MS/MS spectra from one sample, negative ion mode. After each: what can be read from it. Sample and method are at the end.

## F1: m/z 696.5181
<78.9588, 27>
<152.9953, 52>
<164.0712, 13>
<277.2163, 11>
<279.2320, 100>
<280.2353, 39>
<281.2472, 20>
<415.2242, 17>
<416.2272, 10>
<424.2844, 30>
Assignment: Unassigned. It comes off at 322 s. Collision energy 30.

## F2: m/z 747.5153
<152.9953, 13> C3H6O5P-
<255.2320, 100> C16H31O2-
<256.2354, 9>
<281.2476, 47> C18H33O2-
<282.2509, 8>
<283.2629, 11> C18H35O2-
<509.2871, 6> C24H46O9P-
<510.2897, 6>
<511.3010, 12> C24H48O9P-
<747.5151, 88> C40H76O10P- precursor
Assignment: Level 3: PG 16:0_18:1 | C40H77O10P | [M-H]-. It comes off at 322 s. Collision energy 30.

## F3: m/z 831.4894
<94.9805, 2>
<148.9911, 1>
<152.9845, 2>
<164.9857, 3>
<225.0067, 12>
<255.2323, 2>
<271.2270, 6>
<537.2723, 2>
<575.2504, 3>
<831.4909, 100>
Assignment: No annotation. It comes off at 322 s. Collision energy 30.

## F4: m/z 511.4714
<96.9600, 6>
<167.1433, 5> C11H19O-
<211.1332, 15> C12H19O3-
<229.1443, 13> C12H21O4-
<255.1980, 5>
<255.2322, 100> C16H31O2-
<256.2365, 10>
<271.2271, 5> C16H31O3-
<297.2420, 5> C18H33O3-
<299.2585, 6> C18H35O3-
Assignment: Composition C32H63O4-; not identified further. It comes off at 323 s. Collision energy 30.

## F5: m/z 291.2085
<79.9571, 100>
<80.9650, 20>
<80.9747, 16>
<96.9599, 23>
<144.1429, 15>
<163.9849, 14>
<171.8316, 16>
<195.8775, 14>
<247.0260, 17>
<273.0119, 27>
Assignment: Unknown. It comes off at 323 s. Collision energy 30.

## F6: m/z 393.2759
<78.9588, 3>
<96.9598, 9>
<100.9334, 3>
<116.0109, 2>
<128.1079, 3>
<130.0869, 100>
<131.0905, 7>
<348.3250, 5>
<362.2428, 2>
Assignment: No annotation. It comes off at 324 s. Collision energy 30.

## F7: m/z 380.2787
<74.0245, 95> C2H4NO2-
<84.9385, 8>
<100.9332, 9>
<116.9282, 26>
<292.2636, 20> C19H34NO- (C3H4O3 lost)
<318.2420, 48> C20H32NO2- (C2H6O2 lost)
<336.2532, 100> C20H34NO3- (C2H4O lost)
<337.2561, 15>
<337.3097, 11>
<380.2747, 41>
Assignment: C22H38NO4-; most likely C22H39NO4 as [M-H]-. No structure assigned. Likely class: Carboxylic acids and derivatives. It comes off at 324 s. Collision energy 30.

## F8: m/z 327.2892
<59.0136, 100> C2H3O2-
<88.0401, 9>
<281.2834, 2>
<327.2891, 61> C20H39O3- precursor
Assignment: Composition C20H39O3-; not identified further. Likely class: Fatty Acyls. It comes off at 325 s. Collision energy 30.

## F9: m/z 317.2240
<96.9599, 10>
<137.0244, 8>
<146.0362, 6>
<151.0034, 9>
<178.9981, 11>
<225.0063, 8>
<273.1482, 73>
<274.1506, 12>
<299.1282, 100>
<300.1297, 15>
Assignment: No confident match or formula. It comes off at 325 s. Collision energy 30.

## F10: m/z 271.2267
<225.2216, 37> C15H29O- (CH2O2 lost)
<226.2249, 4>
<253.2172, 1>
<271.2268, 100> C16H31O3- precursor
Assignment: Composition C16H31O3-; not identified further. Likely class: Fatty Acyls. It comes off at 325 s. Collision energy 30.

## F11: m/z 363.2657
<59.0136, 59> C2H3O2-
<88.0401, 7>
<96.9599, 5>
<281.2468, 2>
<326.2690, 10>
<327.2894, 100> C20H39O3- (HCl lost)
<328.2930, 16>
Assignment: C20H40ClO3-; most likely C20H40O3 as [M+Cl]-. No structure assigned. It comes off at 325 s. Collision energy 30.

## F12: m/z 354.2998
<116.0713, 91> C5H10NO2-
<117.0749, 3>
<310.3107, 12> C20H40NO- (CO2 lost)
<354.3000, 100> C21H40NO3- precursor
Assignment: Composition C21H40NO3-; not identified further. Likely class: Carboxylic acids and derivatives. It comes off at 327 s. Collision energy 30.

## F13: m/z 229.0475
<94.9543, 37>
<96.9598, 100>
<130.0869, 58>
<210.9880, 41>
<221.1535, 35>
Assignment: Unknown. It comes off at 328 s. Collision energy 30.

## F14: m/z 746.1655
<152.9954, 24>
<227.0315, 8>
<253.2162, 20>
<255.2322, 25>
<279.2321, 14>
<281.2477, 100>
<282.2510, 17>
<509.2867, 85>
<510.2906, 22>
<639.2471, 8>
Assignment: Not annotated. It comes off at 328 s. Collision energy 30.

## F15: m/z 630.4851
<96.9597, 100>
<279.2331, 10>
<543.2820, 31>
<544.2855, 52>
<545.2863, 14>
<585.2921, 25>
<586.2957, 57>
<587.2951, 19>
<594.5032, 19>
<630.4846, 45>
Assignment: No annotation. It comes off at 329 s. Collision energy 30.

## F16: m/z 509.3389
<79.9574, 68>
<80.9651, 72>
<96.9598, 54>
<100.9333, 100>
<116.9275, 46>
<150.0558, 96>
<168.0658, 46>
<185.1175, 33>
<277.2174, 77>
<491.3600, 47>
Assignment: No confident match or formula. It comes off at 330 s. Collision energy 30.

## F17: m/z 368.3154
<130.0868, 100> C6H12NO2-
<131.0904, 10>
<254.2482, 2>
<324.3261, 9> C21H42NO- (CO2 lost)
<325.3291, 4>
<368.3153, 75> C22H42NO3- precursor
Assignment: Composition C22H42NO3-; not identified further. Likely class: Carboxylic acids and derivatives. It comes off at 330 s. Collision energy 30.

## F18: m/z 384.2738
<102.0557, 38> C4H8NO2-
<128.0349, 70> C5H6NO3-
<146.0454, 11> C5H8NO4-
<255.2321, 68> C16H31O2-
<256.2361, 7>
<296.2950, 14> C19H38NO- (C2O4 lost)
<337.3481, 10>
<340.2844, 30> C20H38NO3- (CO2 lost)
<366.2643, 12> C21H36NO4- (H2O lost)
<384.2737, 100> C21H38NO5- precursor
Assignment: Composition C21H38NO5-; not identified further. Likely class: Carboxylic acids and derivatives. It comes off at 331 s. Collision energy 30.

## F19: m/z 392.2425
<58.0296, 11> C2H4NO-
<71.0136, 9> C3H3O2-
<88.0401, 66> C3H6NO2-
<96.9598, 10>
<115.0033, 28> C4H3O4-
<276.2325, 8> C18H30NO-
<277.2161, 41> C18H29O2-
<278.2179, 7>
<348.2529, 33> C21H34NO3- (CO2 lost)
<392.2435, 100> C22H34NO5- precursor
Assignment: C22H34NO5-; most likely C22H35NO5 as [M-H]-. No structure assigned. Likely class: Carboxylic acids and derivatives. It comes off at 332 s. Collision energy 30.

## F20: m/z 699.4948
<78.9588, 10> O3P-
<152.9953, 15> C3H6O5P-
<269.2477, 32> C17H33O2-
<279.2319, 100> C18H31O2-
<280.2354, 14>
<281.2472, 14> C18H33O2-
<283.2631, 20> C18H35O2-
<419.2547, 6> C21H40O6P-
<437.2659, 6> C21H42O7P-
<699.5050, 22>
Assignment: Level 3: PA 36:2 | C39H73O8P | [M-H]-. It comes off at 332 s. Collision energy 30.

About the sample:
Sample origin: Medicago sativa (alfalfa silage)
MS platform: Thermo Orbitrap Exploris 120
Treatment: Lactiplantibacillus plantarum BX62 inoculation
Material: alfalfa silage
Method: negative mode
Sample metadata: factor: BX62 inoculation; chromatography: Reversed phase; Phenomenex Kinetex HILIC (50 x 2.1 mm, 2.6 μm); sample source: BX62 Silage
Study: Silage-derived flavonoids reprogram rumen microbiota to improve milk fat synthesis via rumen-mammary gland axis
